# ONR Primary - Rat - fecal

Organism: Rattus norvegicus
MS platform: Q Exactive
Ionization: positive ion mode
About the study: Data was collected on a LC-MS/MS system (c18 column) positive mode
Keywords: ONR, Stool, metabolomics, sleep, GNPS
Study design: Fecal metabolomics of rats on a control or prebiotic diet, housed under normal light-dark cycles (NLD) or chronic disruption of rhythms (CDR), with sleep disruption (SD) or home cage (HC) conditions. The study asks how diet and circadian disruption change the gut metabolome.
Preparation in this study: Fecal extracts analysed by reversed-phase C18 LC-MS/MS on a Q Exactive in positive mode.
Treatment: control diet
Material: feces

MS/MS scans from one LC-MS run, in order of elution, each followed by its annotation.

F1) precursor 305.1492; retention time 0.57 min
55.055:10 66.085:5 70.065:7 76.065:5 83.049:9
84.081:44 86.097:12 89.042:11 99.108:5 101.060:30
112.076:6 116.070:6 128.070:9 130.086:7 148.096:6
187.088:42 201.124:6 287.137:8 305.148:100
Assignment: Unassigned.

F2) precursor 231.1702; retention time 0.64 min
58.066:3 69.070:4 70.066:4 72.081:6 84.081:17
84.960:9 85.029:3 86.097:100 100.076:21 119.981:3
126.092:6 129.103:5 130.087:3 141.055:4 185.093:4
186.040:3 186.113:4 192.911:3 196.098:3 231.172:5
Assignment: C11H23N2O3+; most likely C11H22N2O3 as [M+H]+. No structure assigned.
Assigned peaks: 70.066 C4H8N+; 72.081 C4H10N+; 84.081 C5H10N+; 86.097 C5H12N+; 100.076 C5H10NO+; 126.092 C7H12NO+; 129.103 C6H13N2O+; 186.113 C9H16NO3+ (loss of C2H7N); 231.172 C11H23N2O3+ precursor

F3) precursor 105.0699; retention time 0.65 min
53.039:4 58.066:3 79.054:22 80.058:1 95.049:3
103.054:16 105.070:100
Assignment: The ion is C8H9+.
Assigned peaks: 53.039 C4H5+ (loss of C4H4); 79.054 C6H7+ (loss of C2H2); 105.070 C8H9+ precursor

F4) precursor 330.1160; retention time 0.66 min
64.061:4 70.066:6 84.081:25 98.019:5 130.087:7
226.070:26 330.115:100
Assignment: No annotation.

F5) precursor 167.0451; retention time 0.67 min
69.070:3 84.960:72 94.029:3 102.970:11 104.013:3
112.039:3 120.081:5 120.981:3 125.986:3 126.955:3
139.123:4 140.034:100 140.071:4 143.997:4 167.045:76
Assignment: C7H7N2O3+; most likely C7H6N2O3 as [M+H]+. No structure assigned. Class: Pyridines and derivatives.
Structure candidates for C7H6N2O3 [M+H]+, most likely first: 6-carbamoylpyridine-2-carboxylic acid, NC(=O)c1cccc(C(=O)O)n1: 0.12; 2-carbamoylpyridine-4-carboxylic acid, NC(=O)c1cc(C(=O)O)ccn1: 0.08; something else: 0.80
Assigned peaks: 140.034 C6H6NO3+ (loss of HCN); 167.045 C7H7N2O3+ precursor

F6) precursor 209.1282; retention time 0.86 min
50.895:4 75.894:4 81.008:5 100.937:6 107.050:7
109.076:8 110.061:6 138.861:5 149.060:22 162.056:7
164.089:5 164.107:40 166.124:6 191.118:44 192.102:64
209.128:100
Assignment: The ion is C11H17N2O2+.
Assigned peaks: 81.008 C3HN2O+; 107.050 C7H7O+; 109.076 C6H9N2+; 110.061 C6H8NO+ (loss of C5H9NO); 149.060 C9H9O2+ (loss of C2H8N2); 164.107 C10H14NO+ (loss of CH3NO); 191.118 C11H15N2O+ (loss of H2O); 192.102 C11H14NO2+ (loss of NH3); 209.128 C11H17N2O2+ precursor

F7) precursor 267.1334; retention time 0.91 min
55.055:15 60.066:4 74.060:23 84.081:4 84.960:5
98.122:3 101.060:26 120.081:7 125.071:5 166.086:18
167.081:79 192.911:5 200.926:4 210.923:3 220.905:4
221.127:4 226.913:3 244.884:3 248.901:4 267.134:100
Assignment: C13H19N2O4+; most likely C13H18N2O4 as [M+H]+. No structure assigned.
Structure candidates for C13H18N2O4 [M+H]+, most likely first: H-Thr-Phe-OH, CC(O)C(N)C(=O)NC(Cc1ccccc1)C(=O)O: 0.30; something else: 0.70
Assigned peaks: 55.055 C4H7+; 74.060 C3H8NO+; 84.081 C5H10N+; 101.060 C5H9O2+; 120.081 C8H10N+; 125.071 C6H9N2O+; 166.086 C9H12NO2+; 167.081 C8H11N2O2+; 267.134 C13H19N2O4+ precursor

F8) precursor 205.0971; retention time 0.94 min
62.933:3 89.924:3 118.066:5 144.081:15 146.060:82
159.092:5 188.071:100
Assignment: Tryptophan, C11H12N2O2, [M+H]+, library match (level 2). SMILES c1[nH]c2ccccc2c1CC(N)C(=O)O Ambiguous: O=C(O)CNCc1c[nH]c2ccccc12 fits too.
Assigned peaks: 118.066 C8H8N+ (loss of C3H5NO2); 144.081 C10H10N+ (loss of CH3NO2); 146.060 C9H8NO+ (loss of C2H5NO); 159.092 C10H11N2+ (loss of CH2O2); 188.071 C11H10NO2+ (loss of NH3)

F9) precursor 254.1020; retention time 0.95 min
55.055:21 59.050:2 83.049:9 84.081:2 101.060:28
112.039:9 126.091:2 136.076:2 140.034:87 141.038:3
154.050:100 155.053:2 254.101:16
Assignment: The ion is C12H16NO5+.
Assigned peaks: 55.055 C4H7+; 83.049 C5H7O+; 101.060 C5H9O2+; 112.039 C5H6NO2+; 140.034 C6H6NO3+; 154.050 C7H8NO3+; 254.101 C12H16NO5+ precursor

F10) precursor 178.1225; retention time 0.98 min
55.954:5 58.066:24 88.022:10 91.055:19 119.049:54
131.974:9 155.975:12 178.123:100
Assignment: The ion is C11H16NO+.
Structure candidates for C11H16NO [M]+, most likely first: trimethyl(phenacyl)azanium, C[N+](C)(C)CC(=O)c1ccccc1: 0.23; (3-formylphenyl)methyl-trimethylazanium, C[N+](C)(C)Cc1cccc(C=O)c1: 0.18; (2-formylphenyl)methyl-trimethylazanium, C[N+](C)(C)Cc1ccccc1C=O: 0.17; (4-formylphenyl)methyl-trimethylazanium, C[N+](C)(C)Cc1ccc(C=O)cc1: 0.04; something else: 0.38
Assigned peaks: 58.066 C3H8N+; 91.055 C7H7+ (loss of C4H9NO); 119.049 C8H7O+ (loss of C3H9N); 178.123 C11H16NO+ precursor

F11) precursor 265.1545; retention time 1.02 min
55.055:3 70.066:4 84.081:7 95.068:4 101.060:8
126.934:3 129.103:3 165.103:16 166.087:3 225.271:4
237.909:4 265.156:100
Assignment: The ion is C14H21N2O3+.
Assigned peaks: 55.055 C4H7+; 70.066 C4H8N+; 84.081 C5H10N+; 101.060 C5H9O2+; 129.103 C6H13N2O+; 165.103 C9H13N2O+; 166.087 C9H12NO2+ (loss of C5H9NO); 265.156 C14H21N2O3+ precursor

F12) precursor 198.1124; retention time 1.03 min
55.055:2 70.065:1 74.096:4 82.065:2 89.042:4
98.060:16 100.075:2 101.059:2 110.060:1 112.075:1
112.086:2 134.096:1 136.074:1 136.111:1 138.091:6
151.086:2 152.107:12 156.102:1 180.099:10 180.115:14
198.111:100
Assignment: The ion is C10H16NO3+.
Structure candidates for C10H15NO3 [M+H]+, most likely first: 5-(pent-4-ynoylamino)pentanoic acid, C#CCCC(=O)NCCCCC(=O)O: 0.11; something else: 0.89
Assigned peaks: 55.055 C4H7+; 70.065 C4H8N+; 74.096 C4H12N+; 82.065 C5H8N+; 98.060 C5H8NO+; 100.075 C5H10NO+ (loss of C5H6O2); 101.059 C5H9O2+ (loss of C5H7NO); 110.060 C6H8NO+ (loss of C4H8O2); 112.075 C6H10NO+ (loss of C4H6O2); 134.096 C9H12N+ (loss of CH2O2 + H2O); 136.111 C9H14N+ (loss of CH2O3); 138.091 C8H12NO+ (loss of C2H4O2); 152.107 C9H14NO+ (loss of CH2O2); 156.102 C8H14NO2+ (loss of C2H2O); 198.111 C10H16NO3+ precursor

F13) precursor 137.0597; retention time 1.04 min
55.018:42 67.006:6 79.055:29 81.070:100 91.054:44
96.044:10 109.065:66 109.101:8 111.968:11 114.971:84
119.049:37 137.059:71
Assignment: The ion is C8H9O2+.
Structure candidates for C8H8O2 [M+H]+, most likely first: Phenylacetic acid, O=C(O)Cc1ccccc1: 0.13; 5-[(E)-but-2-enylidene]furan-2-one, CC=CC=C1C=CC(=O)O1: 0.03; something else: 0.84
Assigned peaks: 55.018 C3H3O+ (loss of C5H6O); 79.055 C6H7+ (loss of C2H2O2); 81.070 C6H9+ (loss of C2O2); 91.054 C7H7+ (loss of CH2O2); 109.065 C7H9O+ (loss of CO); 119.049 C8H7O+ (loss of H2O); 137.059 C8H9O2+ precursor

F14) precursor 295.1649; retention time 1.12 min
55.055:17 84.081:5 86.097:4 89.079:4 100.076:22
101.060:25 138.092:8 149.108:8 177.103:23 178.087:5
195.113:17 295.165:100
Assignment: The ion is C15H23N2O4+.
Assigned peaks: 55.055 C4H7+; 84.081 C5H10N+; 86.097 C5H12N+; 100.076 C5H10NO+; 101.060 C5H9O2+; 138.092 C8H12NO+; 149.108 C9H13N2+; 177.103 C10H13N2O+; 178.087 C10H12NO2+; 195.113 C10H15N2O2+; 295.165 C15H23N2O4+ precursor

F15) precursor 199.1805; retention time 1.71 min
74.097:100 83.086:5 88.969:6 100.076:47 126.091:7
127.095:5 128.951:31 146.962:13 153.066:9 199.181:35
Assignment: C11H23N2O+; most likely C11H22N2O as [M+H]+. No structure assigned.
Structure candidates for C11H22N2O [M+H]+, most likely first: 3-cyclohexyl-1,1-diethylurea, CCN(CC)C(=O)NC1CCCCC1: 0.18; something else: 0.82
Assigned peaks: 74.097 C4H12N+; 83.086 C6H11+; 100.076 C5H10NO+ (loss of C6H13N); 126.091 C7H12NO+ (loss of C4H11N); 199.181 C11H23N2O+ precursor

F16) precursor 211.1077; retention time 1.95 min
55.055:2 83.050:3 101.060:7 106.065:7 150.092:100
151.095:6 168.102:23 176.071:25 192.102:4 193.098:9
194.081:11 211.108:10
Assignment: C10H15N2O3+; most likely C10H14N2O3 as [M+H]+. No structure assigned.
Structure candidates for C10H14N2O3 [M+H]+, most likely first: NC(=O)c1ccn(CCCCC(=O)O)c1 (in silico): 0.10; something else: 0.90
Assigned peaks: 101.060 C5H9O2+; 106.065 C7H8N+; 150.092 C9H12NO+ (loss of CH3NO2); 168.102 C9H14NO2+ (loss of HNCO); 176.071 C10H10NO2+ (loss of H2O + NH3); 193.098 C10H13N2O2+ (loss of H2O); 194.081 C10H12NO3+ (loss of NH3); 211.108 C10H15N2O3+ precursor

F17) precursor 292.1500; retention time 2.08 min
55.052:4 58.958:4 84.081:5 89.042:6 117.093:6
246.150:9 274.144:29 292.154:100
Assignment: Not annotated.

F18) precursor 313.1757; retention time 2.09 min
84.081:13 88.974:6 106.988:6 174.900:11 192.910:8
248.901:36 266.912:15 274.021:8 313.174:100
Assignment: Unassigned.

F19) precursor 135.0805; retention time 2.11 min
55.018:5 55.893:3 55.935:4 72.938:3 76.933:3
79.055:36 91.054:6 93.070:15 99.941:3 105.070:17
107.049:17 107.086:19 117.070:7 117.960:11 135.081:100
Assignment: The ion is C9H11O+.
Assigned peaks: 55.018 C3H3O+ (loss of C6H8); 79.055 C6H7+ (loss of C3H4O); 91.054 C7H7+ (loss of C2H4O); 93.070 C7H9+ (loss of C2H2O); 105.070 C8H9+ (loss of CH2O); 107.049 C7H7O+ (loss of C2H4); 107.086 C8H11+ (loss of CO); 117.070 C9H9+ (loss of H2O); 135.081 C9H11O+ precursor

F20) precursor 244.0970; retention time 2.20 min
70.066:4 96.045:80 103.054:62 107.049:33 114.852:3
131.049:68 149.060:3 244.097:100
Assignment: The ion is C14H14NO3+.
Structure candidates for C14H14NO3 [M]+, most likely first: 2-(3-hydroxypyridin-1-ium-1-yl)-3-phenylpropanoate, O=C(O)C(Cc1ccccc1)[n+]1cccc(O)c1: 0.30; something else: 0.70
Assigned peaks: 70.066 C4H8N+; 96.045 C5H6NO+; 103.054 C8H7+; 107.049 C7H7O+; 131.049 C9H7O+; 149.060 C9H9O2+ (loss of C5H5NO); 244.097 C14H14NO3+ precursor
